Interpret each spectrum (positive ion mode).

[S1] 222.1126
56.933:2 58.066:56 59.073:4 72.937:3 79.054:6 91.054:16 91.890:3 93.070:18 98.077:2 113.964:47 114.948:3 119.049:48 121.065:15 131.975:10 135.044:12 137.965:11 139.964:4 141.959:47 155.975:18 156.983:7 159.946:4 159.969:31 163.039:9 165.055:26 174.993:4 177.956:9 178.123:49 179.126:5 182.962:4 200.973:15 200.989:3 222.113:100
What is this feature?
Ion formula C12H16NO3+; adduct and structure open. Observed at 5.4 min.
Peaks: 58.066 C3H8N+; 79.054 C6H7+; 91.054 C7H7+; 93.070 C7H9+; 119.049 C8H7O+; 121.065 C8H9O+; 135.044 C8H7O2+ (C4H9NO lost); 163.039 C9H7O3+ (C3H9N lost); 165.055 C9H9O3+ (C3H7N lost); 178.123 C11H16NO+ (CO2 lost); 222.113 C12H16NO3+ precursor

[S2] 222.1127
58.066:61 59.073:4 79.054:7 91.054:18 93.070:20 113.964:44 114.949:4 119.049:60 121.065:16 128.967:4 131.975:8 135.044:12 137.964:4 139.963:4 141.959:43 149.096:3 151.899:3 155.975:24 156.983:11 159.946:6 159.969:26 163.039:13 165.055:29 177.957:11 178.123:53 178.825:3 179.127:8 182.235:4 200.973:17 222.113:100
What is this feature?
Ion formula C12H16NO3+; adduct and structure open. Observed at 6.0 min.
Peaks: 58.066 C3H8N+; 79.054 C6H7+; 91.054 C7H7+; 93.070 C7H9+; 119.049 C8H7O+; 121.065 C8H9O+; 135.044 C8H7O2+ (C4H9NO lost); 149.096 C10H13O+ (C2H3NO2 lost); 163.039 C9H7O3+ (C3H9N lost); 165.055 C9H9O3+ (C3H7N lost); 178.123 C11H16NO+ (CO2 lost); 222.113 C12H16NO3+ precursor

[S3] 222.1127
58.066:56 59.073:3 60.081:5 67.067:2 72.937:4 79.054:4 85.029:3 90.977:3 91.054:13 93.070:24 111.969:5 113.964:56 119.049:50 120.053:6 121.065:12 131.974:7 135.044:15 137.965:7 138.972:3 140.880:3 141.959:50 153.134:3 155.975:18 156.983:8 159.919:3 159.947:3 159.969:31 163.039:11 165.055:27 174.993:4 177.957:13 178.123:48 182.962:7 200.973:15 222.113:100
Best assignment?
Ion formula C12H16NO3+; adduct and structure open. Observed at 5.6 min.
Peaks: 58.066 C3H8N+; 60.081 C3H10N+; 79.054 C6H7+; 85.029 C4H5O2+; 91.054 C7H7+; 93.070 C7H9+; 119.049 C8H7O+; 121.065 C8H9O+; 135.044 C8H7O2+ (C4H9NO lost); 163.039 C9H7O3+ (C3H9N lost); 165.055 C9H9O3+ (C3H7N lost); 178.123 C11H16NO+ (CO2 lost); 222.113 C12H16NO3+ precursor

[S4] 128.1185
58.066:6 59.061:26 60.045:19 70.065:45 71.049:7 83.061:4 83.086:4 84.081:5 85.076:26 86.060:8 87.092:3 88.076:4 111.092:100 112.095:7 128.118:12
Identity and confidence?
Ion formula C6H14N3+; adduct and structure open. Observed at 6.9 min.
Chance of each structure for C6H13N3 [M+H]+: 0.10 2-(2-methyl-4,5-dihydroimidazol-1-yl)ethanamine, CC1=NCCN1CCN; 0.90 none of these
Peaks: 58.066 C3H8N+ (C3H6N2 lost); 59.061 C2H7N2+ (C4H7N lost); 70.065 C4H8N+ (C2H6N2 lost); 83.061 C4H7N2+ (C2H7N lost); 84.081 C5H10N+ (CH4N2 lost); 85.076 C4H9N2+ (C2H5N lost); 111.092 C6H11N2+ (NH3 lost); 128.118 C6H14N3+ precursor

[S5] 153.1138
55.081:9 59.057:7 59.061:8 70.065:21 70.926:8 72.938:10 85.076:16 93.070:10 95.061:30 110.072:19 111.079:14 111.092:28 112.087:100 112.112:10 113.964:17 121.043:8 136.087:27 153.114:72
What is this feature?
Ion formula C7H13N4+; adduct and structure open. Observed at 6.8 min.
Peaks: 59.061 C2H7N2+ (C5H6N2 lost); 70.065 C4H8N+ (C3H5N3 lost); 85.076 C4H9N2+ (C3H4N2 lost); 95.061 C5H7N2+ (C2H6N2 lost); 110.072 C5H8N3+ (C2H5N lost); 111.092 C6H11N2+ (CH2N2 lost); 112.087 C5H10N3+ (C2H3N lost); 136.087 C7H10N3+ (NH3 lost); 153.114 C7H13N4+ precursor
